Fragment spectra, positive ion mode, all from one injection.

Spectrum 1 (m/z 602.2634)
strong (>30%): 116.0702 [C5H10NO2+] 217.1338 [C13H17N2O+] 245.1283 [C14H17N2O2+] 340.1333 360.1917 459.2063 487.1987
medium (5-30%): 120.0797 [C8H10N+] 167.0811 [C8H11N2O2+] 361.1943
Interpretation: C29H40N5O7S+; most likely C29H39N5O7S as [M+H]+. No structure assigned. RT 2.8 min.
Chance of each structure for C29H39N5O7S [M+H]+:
CSCCC(NC(=O)C1CCC(=O)N1)C(=O)N1CCCC1C(=O)NC(Cc1ccccc1)C(=O)N1CCCC1C(=O)O (in silico): 22%
something else: 78%

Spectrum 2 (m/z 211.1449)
strong (>30%): 211.1445 [C11H19N2O2+ precursor]
medium (5-30%): 86.0965 [C5H12N+ (loss of C6H7NO2)] 98.0577 183.1486 [C10H19N2O+ (loss of CO)]
weak (<5%): 127.0843 138.1291 144.0022 154.0731 [C7H10N2O2+•] 183.0343 194.1210
Interpretation: The ion is C11H19N2O2+. Likely class: Carboxylic acids and derivatives. RT 11.3 min.
Chance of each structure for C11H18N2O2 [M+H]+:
Cyclo(proline-leucine), CC(C)CC1NC(=O)C2CCCN2C1=O: 6%
CCCCC1NC(=O)C2CCCN2C1=O: 4%
something else: 90%

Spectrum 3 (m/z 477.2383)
strong (>30%): 229.1552 [C11H21N2O3+] 249.0913
medium (5-30%): 150.0548 [C8H8NO2+] 151.0622 157.0968 [C7H13N2O2+] 168.0653 [C8H10NO3+] 214.0542 230.1580 283.1052 [C8H19N4O5S+ (loss of C12H18O2)] 477.2391 [C20H37N4O7S+ precursor]
Interpretation: C20H37N4O7S+; most likely C20H36N4O7S as [M+H]+. No structure assigned. Likely class: Polypeptides. RT 1.5 min.
Chance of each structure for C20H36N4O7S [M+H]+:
CCC(C)C(NC(=O)C1CCCN1C(=O)C(CCS(C)=O)NC(=O)C(N)C(C)O)C(=O)O (in silico): 8%
CC(C)CC(NC(=O)C1CCCN1C(=O)C(CCS(C)=O)NC(=O)C(N)C(C)O)C(=O)O (in silico): 3%
something else: 89%

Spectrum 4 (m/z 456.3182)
strong (>30%): 84.0803 [C5H10N+] 129.1016 [C6H13N2O+] 229.1546 [C11H21N2O3+] 261.1235 341.2546 [C17H33N4O3+ (loss of C5H9NO2)] 456.3171 [C22H42N5O5+ precursor]
medium (5-30%): 116.0706 [C5H10NO2+] 183.1487 [C10H19N2O+] 197.1279 [C10H17N2O2+] 197.1651 [C11H21N2O+]
Interpretation: C22H42N5O5+; most likely C22H41N5O5 as [M+H]+. No structure assigned. RT 1.5 min.
Chance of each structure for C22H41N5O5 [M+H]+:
CC(C)CC(NC(=O)C(NC(=O)C(N)CCCCN)C(C)C)C(=O)N1CCCC1C(=O)O (in silico): 9%
CCC(C)C(NC(=O)C(NC(=O)C(N)CCCCN)C(C)C)C(=O)N1CCCC1C(=O)O (in silico): 3%
something else: 88%

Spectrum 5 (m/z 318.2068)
strong (>30%): 120.0802 [C8H10N+ (loss of C11H18O3)] 166.0852 [C9H12NO2+ (loss of C10H16O)]
medium (5-30%): 81.0706 [C6H9+] 82.0680 121.0863 135.1171 [C10H15+ (loss of C9H13NO3)] 191.0886 253.0926 267.0804 289.1072
Interpretation: The ion is C19H28NO3+. Likely class: Carboxylic acids and derivatives. RT 4.2 min.

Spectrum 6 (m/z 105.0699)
strong (>30%): 105.0690 [C8H9+ precursor]
medium (5-30%): 79.0539 [C6H7+ (loss of C2H2)] 97.0098 103.0573
Interpretation: The ion is C8H9+. RT 7.1 min.

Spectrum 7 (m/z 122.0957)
strong (>30%): 105.0703 [C8H9+ (loss of NH3)]
medium (5-30%): 79.0540 [C6H7+ (loss of C2H5N)] 103.0523 122.0953 [C8H12N+ precursor]
weak (<5%): 95.0487 106.0728
Interpretation: The ion is C8H12N+. RT 3.4 min.

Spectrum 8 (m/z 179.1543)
strong (>30%): 179.1541 [C11H19N2+ precursor]
medium (5-30%): 122.0836 [C7H10N2+•] 123.0909 [C7H11N2+ (loss of C4H8)]
weak (<5%): 121.0763 [C7H9N2+ (loss of C4H10)] 124.0944 133.0765 135.0924 [C8H11N2+ (loss of C3H8)] 164.1322
Interpretation: C11H19N2+; most likely C11H18N2 as [M+H]+. No structure assigned. Likely class: Diazines. RT 3.7 min.
Chance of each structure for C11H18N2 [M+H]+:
Cc1cnc(C)c(CCC(C)C)n1: 48%
3,5-dimethyl-2-(3-methylbutyl)pyrazine, Cc1cnc(CCC(C)C)c(C)n1: 12%
5-Isopentyl-2,3-dimethylpyrazine, Cc1ncc(CCC(C)C)nc1C: 4%
something else: 36%

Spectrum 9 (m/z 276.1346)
strong (>30%): 120.0802 [C8H10N+ (loss of C6H8N2O3)] 231.1120 [C13H15N2O2+ (loss of CH3NO)] 259.1079 [C14H15N2O3+ (loss of NH3)]
medium (5-30%): 84.0445 [C4H6NO+ (loss of C10H12N2O2)] 103.0544 [C8H7+ (loss of C6H11N3O3)] 121.0846 130.0645 [C9H8N+ (loss of C5H10N2O3)] 131.0698 [C6H11O3+ (loss of C8H7N3)] 186.0923 260.1102
Interpretation: The ion is C14H18N3O3+. Likely class: Carboxylic acids and derivatives. RT 1.7 min.
Chance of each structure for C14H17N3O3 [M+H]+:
Cyclo(S-Phe-S-Gln), NC(=O)CCC1NC(=O)C(Cc2ccccc2)NC1=O: 30%
something else: 70%

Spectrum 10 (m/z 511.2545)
strong (>30%): 227.1178 [C14H15N2O+] 255.1124 [C15H15N2O2+] 283.1072 [C16H15N2O3+]
medium (5-30%): 130.0646 [C9H8N+] 228.1219 229.1545 [C11H21N2O3+] 256.1160 284.1107 380.1583 [C21H22N3O4+ (loss of C6H13NO2)]
Interpretation: C27H35N4O6+; most likely C27H34N4O6 as [M+H]+. No structure assigned. RT 3.0 min.

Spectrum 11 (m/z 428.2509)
strong (>30%): 244.1299
medium (5-30%): 86.0964 [C5H12N+] 110.0706 [C5H8N3+] 130.0523 147.0765 [C5H11N2O3+] 157.1328 [C8H17N2O+] 183.1495 [C10H19N2O+] 197.1286 [C10H17N2O2+] 245.1335 330.2044
Interpretation: C19H34N5O6+; most likely C19H33N5O6 as [M+H]+. No structure assigned. Likely class: Polypeptides. RT 2.1 min.
Chance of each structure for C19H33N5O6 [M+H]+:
CCC(C)C(NC(=O)C(C)N)C(=O)N1CCCC1C(=O)NC(CCC(N)=O)C(=O)O (in silico): 8%
CC(C)CC(NC(=O)C(C)N)C(=O)N1CCCC1C(=O)NC(CCC(N)=O)C(=O)O (in silico): 5%
something else: 87%

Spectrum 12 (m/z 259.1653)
strong (>30%): 84.0810 [C5H10N+ (loss of C7H13NO4)] 259.1664 [C12H23N2O4+ precursor]
medium (5-30%): 85.0656 [C5H9O+ (loss of C7H14N2O3)] 101.1091 110.0696 116.0701 [C5H10NO2+ (loss of C7H13NO2)] 120.0802 [C8H10N+ (loss of C4H13NO4)] 129.0995 130.0871 147.1133 [C6H15N2O2+ (loss of C6H8O2)]
Interpretation: C12H23N2O4+; most likely C12H22N2O4 as [M+H]+. No structure assigned. Likely class: Carboxylic acids and derivatives. RT 2.0 min.
Chance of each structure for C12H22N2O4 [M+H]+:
N6-Cyclopentyloxycarbon-yl-lysine (Cyc), NC(CCCCNC(=O)OC1CCCC1)C(=O)O: 19%
NCCCCC(NC(=O)C1CCOCC1)C(=O)O (in silico): 5%
something else: 76%

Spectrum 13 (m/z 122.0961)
strong (>30%): 105.0691 [C8H9+ (loss of NH3)] 122.0959 [C8H12N+ precursor]
medium (5-30%): 106.0716
Interpretation: The ion is C8H12N+. Likely class: Benzene and substituted derivatives. RT 4.6 min.

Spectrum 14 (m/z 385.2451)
strong (>30%): 110.0712 [C5H8N3+] 197.1287 [C10H17N2O2+ (loss of C8H16N2O3)] 286.1769 363.1785 385.2445 [C18H33N4O5+ precursor]
medium (5-30%): 86.0966 [C5H12N+] 169.1334 [C9H17N2O+] 183.1491 [C10H19N2O+] 266.1255 [C13H18N2O4+•] 315.1532
Interpretation: C18H33N4O5+; most likely C18H32N4O5 as [M+H]+. No structure assigned. Likely class: Polypeptides. RT 2.0 min.
Chance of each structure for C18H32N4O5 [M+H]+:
CC(C)CC(NC(=O)C1CCCN1C(=O)C(N)C(C)C)C(=O)NCC(=O)O (in silico): 15%
CCC(C)C(NC(=O)C1CCCN1C(=O)C(N)C(C)C)C(=O)NCC(=O)O (in silico): 4%
something else: 81%

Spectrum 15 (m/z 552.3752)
strong (>30%): 229.1551 [C11H21N2O3+] 552.3759 [C28H50N5O6+ precursor]
medium (5-30%): 86.0966 [C5H12N+] 183.1495 [C10H19N2O+] 211.1441 [C11H19N2O2+] 230.1129 [C9H16N3O4+] 230.1581 324.2286 342.2376 [C17H32N3O4+] 439.2906 [C22H39N4O5+ (loss of C6H11NO)]
Interpretation: C28H50N5O6+; most likely C28H49N5O6 as [M+H]+. No structure assigned. Likely class: Carboxylic acids and derivatives. RT 2.8 min.
Chance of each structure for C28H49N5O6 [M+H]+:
CC(C)CC(N)C(=O)N1CCCC1C(=O)NC(CC(C)C)C(=O)N1CCCC1C(=O)NC(CC(C)C)C(=O)O: 33%
CCC(C)C(N)C(=O)N1CCCC1C(=O)NC(C(=O)N1CCCC1C(=O)NC(C(=O)O)C(C)CC)C(C)CC (in silico): 10%
something else: 57%

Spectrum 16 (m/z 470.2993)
strong (>30%): 211.1452 357.2142 470.2991 [C22H40N5O6+ precursor]
medium (5-30%): 86.0963 [C5H12N+] 147.0768 [C5H11N2O3+] 169.1341 [C9H17N2O+] 183.1500 [C10H19N2O+] 302.1722 339.2406 367.2345
Interpretation: C22H40N5O6+; most likely C22H39N5O6 as [M+H]+. No structure assigned. Likely class: Polypeptides. RT 2.3 min.

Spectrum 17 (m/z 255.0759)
strong (>30%): 181.0760 [C12H9N2+ (loss of C2H2O3)] 227.0825 [C13H11N2O2+ (loss of CO)] 255.0750 [C14H11N2O3+ precursor]
medium (5-30%): 154.0647 [C11H8N+ (loss of C3H3NO3)] 155.0614 182.0600 [C12H8NO+ (loss of C2H3NO2)] 182.0771 209.0708 [C13H9N2O+ (loss of CH2O2)] 228.0821 237.0589
Interpretation: C14H11N2O3+; most likely C14H10N2O3 as [M+H]+. No structure assigned. RT 3.2 min.
Chance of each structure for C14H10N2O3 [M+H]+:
9H-Pyrido(3,4-b)indole-3-carboxylic acid, 1-acetyl-, CC(=O)c1nc(C(=O)O)cc2c1[nH]c1ccccc12: 15%
O=C(O)c1cc2c([nH]c3ccccc32)c(C=CO)n1 (in silico): 10%
something else: 75%

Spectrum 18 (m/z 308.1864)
strong (>30%): 136.0759 [C8H10NO+ (loss of C9H16O3)] 182.0809 [C9H12NO3+ (loss of C8H14O)]
medium (5-30%): 91.0518 119.0484 [C8H7O+ (loss of C9H19NO3)] 123.0435 [C7H7O2+ (loss of C10H19NO2)] 137.0780 147.0426 [C9H7O2+ (loss of C8H19NO2)] 165.0541 [C9H9O3+ (loss of C8H17NO)] 183.0852 308.1866 [C17H26NO4+ precursor]
Interpretation: C17H25NO4, [M+H]+: Tyr-C8:0 or an isomer (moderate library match). CCCCCCCC(=O)NC(Cc1ccc(O)cc1)C(=O)O. Class: Organic acids and derivatives / Carboxylic acids and derivatives. RT 3.3 min.

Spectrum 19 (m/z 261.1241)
strong (>30%): 136.0764 [C8H10NO+ (loss of C6H7NO2)] 261.1238 [C14H17N2O3+ precursor]
medium (5-30%): 98.0599 [C5H8NO+ (loss of C9H9NO2)] 107.0507 137.0798 155.0794 233.1254 245.0966
weak (<5%): 156.0846 244.1177
Interpretation: C14H17N2O3+; most likely C14H16N2O3 as [M+H]+. No structure assigned. Likely class: Carboxylic acids and derivatives. RT 3.7 min.
Chance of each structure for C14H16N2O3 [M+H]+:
cyclo(tyrosyl-prolyl), O=C1NC(Cc2ccc(O)cc2)C(=O)N2CCCC12: 34%
O=C1NC(C2CC2)C(=O)NC1Cc1ccc(O)cc1: 6%
something else: 60%

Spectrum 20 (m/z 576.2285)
strong (>30%): 110.0476 178.0963 183.1104 211.0997 223.1081 251.0976 326.1384 576.2286 [C25H29F3N9O4+ precursor]
medium (5-30%): 116.0454 [C3H6N3O2+] 461.1899
Interpretation: C25H29F3N9O4+ fits the precursor and fragments; [M+H]+ of C25H28F3N9O4. Structure not assigned. RT 2.4 min.

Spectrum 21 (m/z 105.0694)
strong (>30%): 105.0691 [C8H9+ precursor]
medium (5-30%): 79.0542 [C6H7+ (loss of C2H2)] 103.0549
Interpretation: The ion is C8H9+. RT 6.1 min.
Chance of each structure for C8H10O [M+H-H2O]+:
1-Phenylethanol, CC(O)c1ccccc1: 29%
1-ethenylcyclohexa-2,4-dien-1-ol, C=CC1(O)C=CC=CC1: 4%
something else: 67%

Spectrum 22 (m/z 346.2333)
strong (>30%): 86.0969 [C5H12N+] 199.1801 [C11H23N2O+ (loss of C5H9NO4)] 227.1762 [C12H23N2O2+ (loss of C4H9NO3)] 335.0918
medium (5-30%): 200.1393 [C9H18N3O2+ (loss of C7H14O3)] 233.1502 [C10H21N2O4+ (loss of C6H11NO)] 266.1089 317.0792 328.2249 344.2043
Interpretation: C16H32N3O5+; most likely C16H31N3O5 as [M+H]+. No structure assigned. Likely class: Polypeptides. RT 1.6 min.

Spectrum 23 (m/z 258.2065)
strong (>30%): 86.0962 [C5H12N+ (loss of C9H16O3)] 132.1024 [C6H14NO2+ (loss of C8H14O)]
medium (5-30%): 127.1113 [C8H15O+ (loss of C6H13NO2)]
weak (<5%): 133.1042 212.2038 258.2097
Interpretation: C14H28NO3+; most likely C14H27NO3 as [M+H]+. No structure assigned. Likely class: Carboxylic acids and derivatives. RT 3.8 min.
Chance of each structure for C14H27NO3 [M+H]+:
Leu-C8:0, CCCCCCCC(=O)NC(CC(C)C)C(=O)O: 14%
3-methyl-2-(octanoylamino)pentanoic acid, CCCCCCCC(=O)NC(C(=O)O)C(C)CC (in silico): 6%
something else: 80%

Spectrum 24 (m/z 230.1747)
strong (>30%): 86.0959 [C5H12N+ (loss of C7H12O3)] 132.1012 [C6H14NO2+ (loss of C6H10O)]
medium (5-30%): 99.0799 [C6H11O+ (loss of C6H13NO2)] 133.1044 181.0942 184.1696 [C11H22NO+ (loss of CH2O2)]
Interpretation: C12H24NO3+; most likely C12H23NO3 as [M+H]+. No structure assigned. Likely class: Carboxylic acids and derivatives. RT 3.2 min.

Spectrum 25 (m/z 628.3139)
strong (>30%): 628.3130 [C27H46N7O8S+ precursor]
medium (5-30%): 104.0526 [C4H10NS+] 147.1133 [C6H15N2O2+] 244.1667 314.1176
weak (<5%): 129.1021 [C6H13N2O+] 130.0869 [C6H12NO2+] 226.1568 245.1701 315.2043
Interpretation: C27H46N7O8S+; most likely C27H45N7O8S as [M+H]+. No structure assigned. Likely class: Polypeptides. RT 1.4 min.
Chance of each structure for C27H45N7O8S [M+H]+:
CSCCC(NC(=O)C(C)NC(=O)C1CCC(=O)N1)C(=O)NC(C)C(=O)N1CCCC1C(=O)NC(CCCCN)C(=O)O (in silico): 20%
something else: 80%

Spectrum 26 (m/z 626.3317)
strong (>30%): 178.0611 [C8H8N3O2+] 183.1492 [C10H19N2O+] 206.0563 [C9H8N3O3+] 211.1453 273.1352 301.1305 326.2090 398.1830 [C20H24N5O4+]
medium (5-30%): 116.0701 [C5H10NO2+] 229.1536 [C11H21N2O3+]
Interpretation: C31H44N7O7+; most likely C31H43N7O7 as [M+H]+. No structure assigned. RT 3.2 min.

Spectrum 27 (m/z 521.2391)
strong (>30%): 261.1234 [C14H17N2O3+]
medium (5-30%): 107.0487 [C7H7O+] 136.0754 [C8H10NO+] 155.0811 [C7H11N2O2+] 262.1260
weak (<5%): 154.0734 233.1281 [C13H17N2O2+]
Interpretation: The ion is C28H33N4O6+. Likely class: Carboxylic acids and derivatives. RT 1.5 min.

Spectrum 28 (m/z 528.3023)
strong (>30%): 183.1488 [C10H19N2O+] 211.1459 217.1178 [C9H17N2O4+] 265.1543 [C14H21N2O3+] 312.1923 318.1673 341.2178 528.3033 [C24H42N5O8+ precursor]
medium (5-30%): 313.1966 525.2999
Interpretation: C24H42N5O8+; most likely C24H41N5O8 as [M+H]+. No structure assigned. Likely class: Polypeptides. RT 1.7 min.

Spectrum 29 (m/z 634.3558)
strong (>30%): 244.1294 634.3555 [C30H48N7O8+ precursor]
medium (5-30%): 129.1014 [C6H13N2O+] 136.0751 [C8H10NO+] 147.0759 [C5H11N2O3+] 245.1311 256.1665 292.1655 [C15H22N3O3+] 343.1989 391.2342
Interpretation: C30H48N7O8+; most likely C30H47N7O8 as [M+H]+. No structure assigned. Likely class: Carboxylic acids and derivatives. RT 1.5 min.
Chance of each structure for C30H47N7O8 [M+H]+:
CC(C)C(NC(=O)C(CCCCN)NC(=O)C(N)Cc1ccc(O)cc1)C(=O)N1CCCC1C(=O)NC(CCC(N)=O)C(=O)O (in silico): 21%
CC(C)C(NC(=O)C(Cc1ccc(O)cc1)NC(=O)C(N)CCCCN)C(=O)N1CCCC1C(=O)NC(CCC(N)=O)C(=O)O (in silico): 4%
something else: 75%

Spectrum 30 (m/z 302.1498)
strong (>30%): 116.0706 [C5H10NO2+ (loss of C11H10N2O)] 302.1486 [C16H20N3O3+ precursor]
medium (5-30%): 86.0953 [C5H12N+] 136.0757 [C8H10NO+ (loss of C8H10N2O2)] 157.1324 159.0944 185.1267 188.0697 [C11H10NO2+ (loss of C5H10N2O)] 197.1283 [C10H17N2O2+ (loss of C6H3NO)] 205.0966 [C11H13N2O2+ (loss of C5H7NO)]
Interpretation: C16H20N3O3+; most likely C16H19N3O3 as [M+H]+. No structure assigned. Likely class: Carboxylic acids and derivatives. RT 1.7 min.
Chance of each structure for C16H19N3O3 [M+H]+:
prolyltryptophan, O=C(O)C(Cc1c[nH]c2ccccc12)NC(=O)C1CCCN1: 47%
trp-pro, NC(Cc1c[nH]c2ccccc12)C(=O)N1CCCC1C(=O)O: 6%
something else: 47%

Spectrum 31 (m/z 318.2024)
strong (>30%): 86.0960 [C5H12N+] 173.1277 [C8H17N2O2+ (loss of C6H11NO3)] 201.1249 [C12H15N3+•]
medium (5-30%): 159.1140 174.1313 231.1714 286.1634
weak (<5%): 118.0861 [C5H12NO2+] 130.0651 [C9H8N+ (loss of C5H20N2O5)] 199.1814 [C11H23N2O+ (loss of C3H5NO4)]
Interpretation: C14H28N3O5+; most likely C14H27N3O5 as [M+H]+. No structure assigned. Likely class: Carboxylic acids and derivatives. RT 2.1 min.
Chance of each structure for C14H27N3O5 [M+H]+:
Ser-Leu-Val, CC(C)CC(NC(=O)C(N)CO)C(=O)NC(C(=O)O)C(C)C: 19%
Ser-Ile-Val, CCC(C)C(NC(=O)C(N)CO)C(=O)NC(C(=O)O)C(C)C: 11%
something else: 70%

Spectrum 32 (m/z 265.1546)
strong (>30%): 120.0804 [C8H10N+ (loss of C6H11NO3)] 166.0867 [C9H12NO2+ (loss of C5H9NO)] 265.1545 [C14H21N2O3+ precursor]
medium (5-30%): 86.0967 [C5H12N+ (loss of C9H9NO3)] 167.0892 219.1483 [C13H19N2O+ (loss of CH2O2)]
Interpretation: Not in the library, but it fragments like Glycyl-L-phenylalanine (NCC(=O)NC(Cc1ccccc1)C(=O)O) offset by +42.0470 = +C3H6. That gives C14H20N2O3 ([M+H]+). The link is tentative. May be an in-source fragment of scan 28. RT 1.7 min.

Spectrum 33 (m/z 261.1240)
strong (>30%): 107.0493 [C7H7O+ (loss of C7H10N2O2)] 136.0758 [C8H10NO+ (loss of C6H7NO2)] 261.1232 [C14H17N2O3+ precursor]
medium (5-30%): 86.0956 91.0534 [C7H7+ (loss of C7H10N2O3)] 154.0739 [C7H10N2O2+•] 155.0815 [C7H11N2O2+ (loss of C7H6O)] 233.1277 [C13H17N2O2+ (loss of CO)] 244.1643 245.0910
Interpretation: [M+H]+ of C14H16N2O3. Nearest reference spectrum cyclo(tyrosyl-prolyl), O=C1C(Cc2ccc(O)cc2)N=C(O)C2CCCN12; the fit is partial, so an isomer is as likely. RT 1.3 min.

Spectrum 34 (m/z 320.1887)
strong (>30%): 86.0963 [C5H12N+] 116.0697 [C5H10NO2+] 166.0536 [C5H12NO3S+ (loss of C10H18O)] 192.0769 256.1924 287.1530 288.1530 315.1452
medium (5-30%): 210.1856 [C13H24NO+ (loss of C2H6O3S)] 220.0660
Interpretation: C15H30NO4S+; most likely C15H29NO4S as [M+H]+. No structure assigned. Likely class: Carboxylic acids and derivatives. RT 3.3 min.
Chance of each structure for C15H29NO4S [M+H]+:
2-(decanoylamino)-4-methylsulfinylbutanoic acid, CCCCCCCCCC(=O)NC(CCS(C)=O)C(=O)O (in silico): 10%
something else: 90%

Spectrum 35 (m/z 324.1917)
strong (>30%): 179.1180 [C10H15N2O+ (loss of C6H11NO3)] 207.1126 [C11H15N2O2+ (loss of C5H11NO2)] 324.1909 [C16H26N3O4+ precursor]
medium (5-30%): 137.0701 [C7H9N2O+ (loss of C9H17NO3)] 150.0796 151.0869 [C8H11N2O+ (loss of C8H15NO3)] 151.1223 [C9H15N2+ (loss of C7H11NO4)]
weak (<5%): 121.0759 [C7H9N2+] 180.1205 208.1157
Interpretation: C16H26N3O4+; most likely C16H25N3O4 as [M+H]+. No structure assigned. Likely class: Carboxylic acids and derivatives. RT 3.0 min.

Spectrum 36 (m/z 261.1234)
strong (>30%): 120.0808 [C8H10N+ (loss of C6H7NO3)] 136.0764 [C8H10NO+ (loss of C6H7NO2)] 261.1231 [C14H17N2O3+ precursor]
medium (5-30%): 86.0961 [C5H12N+ (loss of C9H5NO3)] 107.0478 [C7H7O+ (loss of C7H10N2O2)] 116.0705 [C5H10NO2+ (loss of C9H7NO)] 154.0743 [C7H10N2O2+•] 155.0810 [C7H11N2O2+ (loss of C7H6O)] 157.1335 244.1664
Interpretation: [M+H]+ of C14H16N2O3: cyclo(tyrosyl-prolyl), O=C1NC(Cc2ccc(O)cc2)C(=O)N2CCCC12, or an isomer much like it. RT 1.7 min.
Chance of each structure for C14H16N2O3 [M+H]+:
cyclo(tyrosyl-prolyl), O=C1NC(Cc2ccc(O)cc2)C(=O)N2CCCC12: 47%
O=C1NC2CCCN(C2=O)C1Cc1ccc(O)cc1: 5%
something else: 48%

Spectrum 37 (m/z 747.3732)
strong (>30%): 233.1292 [C13H17N2O2+] 261.1239 [C14H17N2O3+] 376.1890 [C24H26NO3+] 469.2473 [C30H33N2O3+] 632.3081 [C34H42N5O7+ (loss of C5H9NO2)]
medium (5-30%): 86.0960 [C5H12N+] 229.1553 [C11H21N2O3+] 234.1324 377.1895 604.3120
Interpretation: C39H51N6O9+; most likely C39H50N6O9 as [M+H]+. No structure assigned. Likely class: Polypeptides. RT 2.9 min.
Chance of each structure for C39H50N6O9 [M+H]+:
CC(C)CC(NC(=O)C(Cc1ccccc1)NC(=O)C1CCC(=O)N1)C(=O)N1CCCC1C(=O)NC(Cc1ccc(O)cc1)C(=O)N1CCCC1C(=O)O (in silico): 18%
something else: 82%

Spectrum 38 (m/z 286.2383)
strong (>30%): 86.0962 [C5H12N+] 132.1014 [C6H14NO2+ (loss of C10H18O)]
medium (5-30%): 132.0700 155.1424 [C10H19O+ (loss of C6H13NO2)] 286.2375 [C16H32NO3+ precursor]
weak (<5%): 86.0754 137.1348 161.1123
Interpretation: Putatively Leu-C10:0 (C16H31NO3, [M+H]+): CCCCCCCCCC(=O)NC(CC(C)C)C(=O)O Stereochemistry is not determined. RT 4.6 min.

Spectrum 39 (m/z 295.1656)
strong (>30%): 136.0758 [C8H10NO+ (loss of C7H13NO3)]
medium (5-30%): 91.0535 [C7H7+] 119.0488 [C8H7O+ (loss of C7H16N2O3)] 137.0769 295.1632 [C15H23N2O4+ precursor]
Interpretation: [M+H]+ of C15H22N2O4: H-Tyr-Leu-OH, CC(C)CC(NC(=O)C(N)Cc1ccc(O)cc1)C(=O)O, or an isomer much like it. Likely class: Carboxylic acids and derivatives. RT 1.7 min.
Chance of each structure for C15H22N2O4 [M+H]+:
H-Tyr-Leu-OH, CC(C)CC(NC(=O)C(N)Cc1ccc(O)cc1)C(=O)O: 39%
H-Tyr-Ile-OH, CCC(C)C(NC(=O)C(N)Cc1ccc(O)cc1)C(=O)O: 9%
something else: 52%

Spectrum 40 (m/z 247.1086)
strong (>30%): 156.0813 [C11H10N+ (loss of C2H5NO3)]
medium (5-30%): 120.0803 [C8H10N+ (loss of C5H5NO3)] 129.0704 [C10H9+ (loss of C3H6N2O3)] 130.0658 [C9H8N+ (loss of C4H7NO3)] 144.0815 [C10H10N+ (loss of C3H5NO3)] 170.0591 [C11H8NO+ (loss of C2H7NO2)] 174.0907 [C11H12NO+ (loss of C2H3NO2)] 188.0701 [C11H10NO2+ (loss of C2H5NO)] 230.0852 247.1088 [C13H15N2O3+ precursor]
Interpretation: C13H15N2O3+; most likely C13H14N2O3 as [M+H]+. No structure assigned. RT 1.3 min.
Chance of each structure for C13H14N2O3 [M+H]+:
O=C(O)C1Cc2c([nH]c3ccccc23)C(CO)N1: 43%
2-amino-5-(1H-indol-3-yl)-4-oxopentanoic acid, NC(CC(=O)Cc1c[nH]c2ccccc12)C(=O)O: 4%
something else: 53%

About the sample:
Source given for the study: Escherichia coli
Acquired on: maXis 4G
Preparation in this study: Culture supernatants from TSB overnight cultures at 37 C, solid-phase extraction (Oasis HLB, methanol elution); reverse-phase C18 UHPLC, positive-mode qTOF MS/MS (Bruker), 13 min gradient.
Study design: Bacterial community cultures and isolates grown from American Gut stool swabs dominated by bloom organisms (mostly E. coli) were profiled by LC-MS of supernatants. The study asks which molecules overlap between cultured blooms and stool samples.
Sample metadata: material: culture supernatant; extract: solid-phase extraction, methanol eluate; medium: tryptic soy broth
Title: AMG Bloom Attack
